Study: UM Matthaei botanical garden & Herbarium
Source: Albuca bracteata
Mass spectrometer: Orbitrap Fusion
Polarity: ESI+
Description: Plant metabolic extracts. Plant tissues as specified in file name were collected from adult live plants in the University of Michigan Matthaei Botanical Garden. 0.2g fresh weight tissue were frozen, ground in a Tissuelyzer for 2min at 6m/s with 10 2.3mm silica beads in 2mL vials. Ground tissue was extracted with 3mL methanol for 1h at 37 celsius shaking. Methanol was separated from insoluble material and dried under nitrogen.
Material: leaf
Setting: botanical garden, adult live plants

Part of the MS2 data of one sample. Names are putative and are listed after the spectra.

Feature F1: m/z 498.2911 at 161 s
[132.0656 6] (C5H10NO3+)
[177.1313 6]
[263.0074 6]
[264.1954 9] (C16H26NO2+)
[282.2070 14]
[300.2166 15] (C16H30NO4+)
[318.2280 40] (C16H32NO5+)
[336.2373 100] (C16H34NO6+)
[336.2731 9] (C17H38NO5+)
[367.9626 6]
[473.5406 6]
[480.2776 14]
[490.0728 7]
[498.2911 90] (C22H44NO11+ precursor)
Feature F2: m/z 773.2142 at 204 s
[71.0498 20] (C4H7O+)
[85.0289 33] (C4H5O2+)
[129.0547 11]
[315.0495 32] (C16H11O7+)
[327.0490 6] (C17H11O7+)
[345.0603 100] (C17H13O8+)
[369.0602 44] (C19H13O8+)
[381.0609 4] (C20H13O8+)
[393.0603 5]
[399.0712 28] (C20H15O9+)
[411.0709 22] (C21H15O9+)
[429.0812 27] (C21H17O10+)
[447.0921 43] (C21H19O11+)
[465.1027 43] (C21H21O12+)
Feature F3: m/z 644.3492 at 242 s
[85.0289 12] (C4H5O2+)
[127.0391 5] (C6H7O3+)
[145.0495 7] (C6H9O4+)
[266.2111 3]
[284.2214 8] (C16H30NO3+)
[302.2326 21] (C16H32NO4+)
[320.2430 100] (C16H34NO5+)
[482.2955 7] (C22H44NO10+)
[644.3481 30] (C28H54NO15+ precursor)
Feature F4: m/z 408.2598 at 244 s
[85.0290 4] (C4H5O2+)
[95.0860 5] (C7H11+)
[109.1015 11] (C8H13+)
[119.0859 7] (C9H11+)
[121.1014 9] (C9H13+)
[133.1014 5] (C10H13+)
[135.1169 20] (C10H15+)
[137.0961 9] (C9H13O+)
[149.1325 9] (C11H17+)
[151.1484 4] (C11H19+)
[165.1637 6] (C12H21+)
[175.1482 36] (C13H19+)
[193.1588 100] (C13H21O+)
[211.1695 8] (C13H23O2+)
Feature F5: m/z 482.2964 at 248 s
[85.0289 6] (C4H5O2+)
[90.0554 3]
[132.0656 6] (C5H10NO3+)
[236.2008 4]
[242.2112 4]
[266.2114 8]
[284.2218 14] (C16H30NO3+)
[302.2324 34] (C16H32NO4+)
[320.2429 100] (C16H34NO5+)
[464.2851 11] (C22H42NO9+ (H2O lost))
[482.2959 56] (C22H44NO10+ precursor)

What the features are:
F1 (498.2911): Likely formula C22H43NO11 ([M+H]+, ion C22H44NO11+).
F2 (773.2142): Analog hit: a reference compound | CC1OC(OC2C(c3c(O)cc(OC4OC(CO)C(O)C(O)C4O)c4c(=O)cc(-c5ccc(O)cc5)oc34)OC(CO)C(O)C2O)C(O)C(O)C1O | [M+H]+ | delta +31.9898 | +O2. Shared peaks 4, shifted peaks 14. So [M+H]+ of C33H40O21. The link is tentative.
F3 (644.3492): Precursor ion composition C28H54NO15+; no structure assigned.
F4 (408.2598): Likely formula C19H34O8 ([M+NH4]+, ion C19H38NO8+). (p = 0.98)
F5 (482.2964): The ion is C22H44NO10+. Likely class: Fatty Acyls. (p = 1.00)
